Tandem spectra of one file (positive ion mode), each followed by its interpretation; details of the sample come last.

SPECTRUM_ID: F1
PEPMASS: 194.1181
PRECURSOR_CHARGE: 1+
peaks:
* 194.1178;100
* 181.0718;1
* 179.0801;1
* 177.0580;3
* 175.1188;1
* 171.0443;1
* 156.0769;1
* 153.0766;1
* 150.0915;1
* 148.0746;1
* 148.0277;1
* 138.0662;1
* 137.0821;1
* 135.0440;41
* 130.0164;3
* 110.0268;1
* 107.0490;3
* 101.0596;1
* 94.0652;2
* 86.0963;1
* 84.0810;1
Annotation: The ion is C11H16NO2+. Confidence 0.91. Observed at 0.5 min.
Annotated peaks: 194.1178 precursor; 135.0440 C8H7O2+; 107.0490 C7H7O+; 94.0652 C6H8N+

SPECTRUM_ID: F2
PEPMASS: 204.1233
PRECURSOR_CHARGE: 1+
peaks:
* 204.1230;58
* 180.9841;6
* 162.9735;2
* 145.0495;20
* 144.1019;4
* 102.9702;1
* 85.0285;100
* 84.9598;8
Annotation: The ion is C9H18NO4+. Likely class: Carboxylic acids and derivatives. Confidence 1.00. Observed at 0.5 min.
Annotated peaks: 204.1230 precursor; 145.0495 C6H9O4+; 85.0285 C4H5O2+

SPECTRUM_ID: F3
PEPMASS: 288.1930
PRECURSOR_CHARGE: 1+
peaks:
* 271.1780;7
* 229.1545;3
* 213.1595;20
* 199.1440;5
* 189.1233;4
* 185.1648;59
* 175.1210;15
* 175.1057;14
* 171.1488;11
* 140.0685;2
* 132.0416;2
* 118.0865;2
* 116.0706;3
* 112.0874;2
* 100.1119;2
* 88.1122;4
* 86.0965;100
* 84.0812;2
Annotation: C13H26N3O4+; most likely C13H25N3O4 as [M+H]+. No structure assigned. Likely class: Polypeptides. Confidence 0.97. Observed at 0.5 min.
Annotated peaks: 213.1595 C11H21N2O2+; 199.1440 C10H19N2O2+; 189.1233 C8H17N2O3+; 185.1648 C10H21N2O+; 171.1488 C9H19N2O+; 86.0965 C5H12N+

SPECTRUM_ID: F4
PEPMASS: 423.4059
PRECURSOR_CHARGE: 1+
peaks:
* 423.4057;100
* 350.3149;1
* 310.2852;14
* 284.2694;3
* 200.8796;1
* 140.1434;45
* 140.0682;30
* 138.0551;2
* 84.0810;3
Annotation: C25H51N4O+; most likely C25H50N4O as [M+H]+. No structure assigned. Confidence 0.94. Observed at 0.5 min.
Ranked candidates for C25H50N4O [M+H]+: CC1(C)CC(NCCCCCCN(C=O)C2CC(C)(C)NC(C)(C)C2)CC(C)(C)N1, p=0.06; 2,7-bis[(2,2,6,6-tetramethylpiperidin-4-yl)amino]heptanal, CC1(C)CC(NCCCCCC(C=O)NC2CC(C)(C)NC(C)(C)C2)CC(C)(C)N1, p=0.05; other, p=0.89
Annotated peaks: 423.4057 precursor; 310.2852 C18H36N3O+; 284.2694 C16H34N3O+; 140.1434 C9H18N+; 84.0810 C5H10N+

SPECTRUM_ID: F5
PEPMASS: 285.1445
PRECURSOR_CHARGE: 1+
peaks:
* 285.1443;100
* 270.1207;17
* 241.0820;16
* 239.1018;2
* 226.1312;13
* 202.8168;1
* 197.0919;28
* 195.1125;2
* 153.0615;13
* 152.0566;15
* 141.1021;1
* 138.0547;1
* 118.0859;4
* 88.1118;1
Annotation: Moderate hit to Palythene, CC=CNC1=C(OC)C(=NCC(=O)O)CC(O)(CO)C1; C13H20N2O5 as [M+H]+. The formula is firmer than the structure. Could also be CCC=NC1=C(OC)C(=NCC(=O)O)CC(O)(CO)C1. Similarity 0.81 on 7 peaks. Observed at 0.5 min.
Annotated peaks: 285.1443 precursor; 270.1207 C12H18N2O5+•; 241.0820 C10H13N2O5+; 239.1018 C11H15N2O4+; 226.1312 C11H18N2O3+•; 197.0919 C9H13N2O3+; 195.1125 C10H15N2O2+; 138.0547 C7H8NO2+

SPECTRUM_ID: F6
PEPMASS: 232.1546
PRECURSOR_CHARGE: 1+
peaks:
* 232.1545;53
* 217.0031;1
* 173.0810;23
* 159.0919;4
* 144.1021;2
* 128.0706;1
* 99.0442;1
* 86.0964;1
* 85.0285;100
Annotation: [M+H]+ of CAR 4:0, C11H21NO4 (rule-based lipid annotation). Observed at 0.5 min.
Annotated peaks: 232.1545 precursor; 173.0810 C8H13O4+; 85.0285 C4H5O2+

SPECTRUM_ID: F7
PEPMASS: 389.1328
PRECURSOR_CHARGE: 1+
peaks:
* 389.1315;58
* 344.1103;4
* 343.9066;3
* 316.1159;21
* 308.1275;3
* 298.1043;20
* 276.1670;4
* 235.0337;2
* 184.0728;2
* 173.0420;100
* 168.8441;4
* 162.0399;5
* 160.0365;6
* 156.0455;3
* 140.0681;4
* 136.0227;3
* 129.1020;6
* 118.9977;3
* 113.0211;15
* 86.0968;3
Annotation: C17H22N2NaO7+; most likely C17H22N2O7 as [M+Na]+. No structure assigned. Confidence 0.92. Observed at 0.5 min.
Ranked candidates for C17H22N2O7 [M+Na]+: O=C(O)C1Cc2c([nH]c3ccccc23)C(C(O)C(O)C(O)C(O)CO)N1, p=0.49; Tryptophan 2-C-mannoside, NC(Cc1c(C2OC(CO)C(O)C(O)C2O)[nH]c2ccccc12)C(=O)O, p=0.15; CCC(O)C(O)(O)C(O)(O)C1NC(C(=O)O)Cc2c1[nH]c1ccccc21, p=0.04; other, p=0.32
Annotated peaks: 389.1315 precursor; 344.1103 C16H19NNaO6+; 298.1043 C15H17NNaO4+; 173.0420 C5H10NaO5+; 162.0399 C5H8NO5+; 160.0365 C7H7NNaO2+; 129.1020 C6H13N2O+; 113.0211 C3H6NaO3+

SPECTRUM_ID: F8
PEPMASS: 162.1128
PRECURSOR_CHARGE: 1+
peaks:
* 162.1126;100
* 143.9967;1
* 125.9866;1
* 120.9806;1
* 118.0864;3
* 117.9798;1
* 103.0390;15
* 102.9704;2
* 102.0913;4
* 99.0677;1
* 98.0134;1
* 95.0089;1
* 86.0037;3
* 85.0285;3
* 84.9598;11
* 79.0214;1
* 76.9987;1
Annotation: The ion is C7H16NO3+. Confidence 1.00. Observed at 0.6 min.
Annotated peaks: 162.1126 precursor; 118.0864 C5H12NO2+; 103.0390 C4H7O3+; 102.0913 C5H12NO+; 85.0285 C4H5O2+

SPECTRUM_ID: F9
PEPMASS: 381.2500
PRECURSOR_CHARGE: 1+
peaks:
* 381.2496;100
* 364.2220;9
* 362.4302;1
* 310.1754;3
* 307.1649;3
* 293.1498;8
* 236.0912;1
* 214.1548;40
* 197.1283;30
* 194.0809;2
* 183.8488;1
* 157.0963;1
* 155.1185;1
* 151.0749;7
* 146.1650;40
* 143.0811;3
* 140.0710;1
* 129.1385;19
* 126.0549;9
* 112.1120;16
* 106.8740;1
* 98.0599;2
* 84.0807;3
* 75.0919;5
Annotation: C19H33N4O4+; most likely C19H32N4O4 as [M+H]+. No structure assigned. Confidence 0.99. Observed at 0.6 min.
Ranked candidates for C19H32N4O4 [M+H]+: COc1cc(CCNC(=O)CC(=O)NCCCCNCCCN)ccc1O (in silico), p=0.11; COc1cc(CCNC(=O)CC(=O)NCCCNCCCCN)ccc1O (in silico), p=0.03; other, p=0.86
Annotated peaks: 381.2496 precursor; 364.2220 C19H30N3O4+; 310.1754 C15H24N3O4+; 307.1649 C16H23N2O4+; 293.1498 C15H21N2O4+; 214.1548 C10H20N3O2+; 197.1283 C10H17N2O2+; 194.0809 C10H12NO3+; 151.0749 C9H11O2+; 146.1650 C7H20N3+; 143.0811 C6H11N2O2+; 129.1385 C7H17N2+; 126.0549 C6H8NO2+; 112.1120 C7H14N+; 98.0599 C5H8NO+; 84.0807 C5H10N+; 75.0919 C3H11N2+

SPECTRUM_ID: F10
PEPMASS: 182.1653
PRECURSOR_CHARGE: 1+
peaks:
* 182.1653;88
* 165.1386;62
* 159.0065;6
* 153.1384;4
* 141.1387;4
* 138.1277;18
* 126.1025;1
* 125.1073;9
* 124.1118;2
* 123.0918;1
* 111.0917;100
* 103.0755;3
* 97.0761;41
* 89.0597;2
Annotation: C10H20N3+; most likely C10H19N3 as [M+H]+. No structure assigned. Confidence 0.81. Observed at 0.7 min.
Annotated peaks: 182.1653 precursor; 165.1386 C10H17N2+; 141.1387 C8H17N2+; 138.1277 C9H16N+; 125.1073 C7H13N2+; 111.0917 C6H11N2+; 97.0761 C5H9N2+

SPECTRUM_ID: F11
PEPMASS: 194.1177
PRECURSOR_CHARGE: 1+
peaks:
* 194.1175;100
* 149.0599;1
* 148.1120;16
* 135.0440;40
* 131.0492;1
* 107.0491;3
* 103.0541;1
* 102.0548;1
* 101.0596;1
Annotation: C11H16NO2+; most likely C11H15NO2 as [M+H]+. No structure assigned. Confidence 0.83. Observed at 0.8 min.
Ranked candidates for C11H15NO2 [M+H]+: 2-phenyl-2-(propylamino)acetic acid, CCCNC(C(=O)O)c1ccccc1, p=0.13; 2-phenyl-2-(trimethylazaniumyl)acetate, C[N+](C)(C)C(C(=O)[O-])c1ccccc1, p=0.07; other, p=0.80
Annotated peaks: 194.1175 precursor; 148.1120 C10H14N+; 135.0440 C8H7O2+; 107.0491 C7H7O+

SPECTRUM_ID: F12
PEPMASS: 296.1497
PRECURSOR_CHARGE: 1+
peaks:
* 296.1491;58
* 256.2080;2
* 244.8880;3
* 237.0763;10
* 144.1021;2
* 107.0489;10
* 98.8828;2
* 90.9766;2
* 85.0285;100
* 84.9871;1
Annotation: The ion is C15H22NO5+. Confidence 1.00. Observed at 1.2 min.
Annotated peaks: 296.1491 precursor; 237.0763 C12H13O5+; 107.0489 C7H7O+; 85.0285 C4H5O2+

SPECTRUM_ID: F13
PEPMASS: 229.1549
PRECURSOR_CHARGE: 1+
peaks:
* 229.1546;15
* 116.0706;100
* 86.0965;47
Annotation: C11H21N2O3+; most likely C11H20N2O3 as [M+H]+. No structure assigned. Likely class: Carboxylic acids and derivatives. Confidence 0.99. Observed at 1.3 min.
Ranked candidates for C11H20N2O3 [M+H]+: H-Ile-Pro-OH, CCC(C)C(N)C(=O)N1CCCC1C(=O)O, p=0.29; Leucylproline, CC(C)CC(N)C(=O)N1CCCC1C(=O)O, p=0.17; other, p=0.54
Annotated peaks: 229.1546 precursor; 116.0706 C5H10NO2+; 86.0965 C5H12N+

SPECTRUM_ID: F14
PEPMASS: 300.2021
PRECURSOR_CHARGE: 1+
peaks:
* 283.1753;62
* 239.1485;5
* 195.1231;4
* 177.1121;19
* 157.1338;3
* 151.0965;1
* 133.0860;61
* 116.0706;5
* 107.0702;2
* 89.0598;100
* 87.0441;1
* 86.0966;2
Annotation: [M+NH4]+ of C12H26O7: Hexaethylene glycol, OCCOCCOCCOCCOCCOCCO. Confidence 0.95. Observed at 1.8 min.
Ranked candidates for C12H26O7 [M+NH4]+: Hexaethylene glycol, OCCOCCOCCOCCOCCOCCO, p=0.95; other, p=0.05
Annotated peaks: 283.1753 C12H27O7+; 239.1485 C10H23O6+ (*OCCOCCOCCOCCOCCO); 195.1231 C8H19O5+ (*OCCOCCOCCOCCO); 133.0860 C6H13O3+ (*CCOCCOCCO); 89.0598 C4H9O2+ (*CCOCCO)

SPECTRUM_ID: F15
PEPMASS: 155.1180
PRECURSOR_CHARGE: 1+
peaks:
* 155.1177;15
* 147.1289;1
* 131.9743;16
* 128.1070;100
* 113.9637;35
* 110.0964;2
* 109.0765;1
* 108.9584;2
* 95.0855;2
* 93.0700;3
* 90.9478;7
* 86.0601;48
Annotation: C8H15N2O+; most likely C8H14N2O as [M+H]+. No structure assigned. Confidence 0.90. Observed at 1.9 min.
Ranked candidates for C8H14N2O [M+H]+: 4-propan-2-ylmorpholine-3-carbonitrile, CC(C)N1CCOCC1C#N, p=0.14; 2-methyl-2-morpholin-4-ylpropanenitrile, CC(C)(C#N)N1CCOCC1, p=0.03; other, p=0.83
Annotated peaks: 155.1177 precursor; 128.1070 C7H14NO+; 86.0601 C4H8NO+

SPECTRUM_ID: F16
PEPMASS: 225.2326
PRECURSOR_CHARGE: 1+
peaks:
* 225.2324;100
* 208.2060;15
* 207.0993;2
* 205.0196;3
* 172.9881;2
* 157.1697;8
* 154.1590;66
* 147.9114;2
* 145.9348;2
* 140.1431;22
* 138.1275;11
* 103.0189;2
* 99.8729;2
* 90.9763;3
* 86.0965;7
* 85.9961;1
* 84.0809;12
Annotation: C14H29N2+; most likely C14H28N2 as [M+H]+. No structure assigned. Confidence 0.95. Observed at 2.0 min.
Annotated peaks: 225.2324 precursor; 208.2060 C14H26N+; 157.1697 C9H21N2+; 154.1590 C10H20N+; 140.1431 C9H18N+; 138.1275 C9H16N+; 86.0965 C5H12N+; 84.0809 C5H10N+

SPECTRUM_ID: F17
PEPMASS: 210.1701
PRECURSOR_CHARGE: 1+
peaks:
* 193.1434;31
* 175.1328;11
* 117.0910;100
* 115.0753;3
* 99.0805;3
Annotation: C9H24NO4+; most likely C9H20O4 as [M+NH4]+. No structure assigned. Confidence 0.99. Observed at 2.1 min.
Ranked candidates for C9H20O4 [M+NH4]+: 1-[2-(2-hydroxypropoxy)propoxy]propan-2-ol, CC(O)COCC(C)OCC(C)O, p=0.12; 3-[3-(3-hydroxypropoxy)propoxy]propan-1-ol, OCCCOCCCOCCCO, p=0.08; other, p=0.80
Annotated peaks: 193.1434 C9H21O4+; 175.1328 C9H19O3+; 117.0910 C6H13O2+

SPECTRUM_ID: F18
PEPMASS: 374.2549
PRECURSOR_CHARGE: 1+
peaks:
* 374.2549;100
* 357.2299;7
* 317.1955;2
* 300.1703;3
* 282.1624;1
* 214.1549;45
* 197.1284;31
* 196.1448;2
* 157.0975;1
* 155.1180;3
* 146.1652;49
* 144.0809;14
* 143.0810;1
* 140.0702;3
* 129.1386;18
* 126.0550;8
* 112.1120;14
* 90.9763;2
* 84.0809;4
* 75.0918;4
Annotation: C20H32N5O2+; most likely C20H31N5O2 as [M+H]+. No structure assigned. Confidence 1.00. Observed at 2.1 min.
Annotated peaks: 374.2549 precursor; 357.2299 C20H29N4O2+; 317.1955 C17H25N4O2+; 300.1703 C17H22N3O2+; 214.1549 C10H20N3O2+; 197.1284 C10H17N2O2+; 196.1448 C10H18N3O+; 155.1180 C8H15N2O+; 146.1652 C7H20N3+; 144.0809 C10H10N+; 140.0702 C7H10NO2+; 129.1386 C7H17N2+; 126.0550 C6H8NO2+; 112.1120 C7H14N+; 84.0809 C5H10N+; 75.0918 C3H11N2+

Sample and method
Species: Tunicata
Acquired on: 6545 Q-TOF LC/MS
Preparation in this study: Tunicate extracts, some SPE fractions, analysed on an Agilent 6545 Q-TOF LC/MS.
Material: tunicate
Method: Agilent 6545 Q-TOF LC/MS
Dataset: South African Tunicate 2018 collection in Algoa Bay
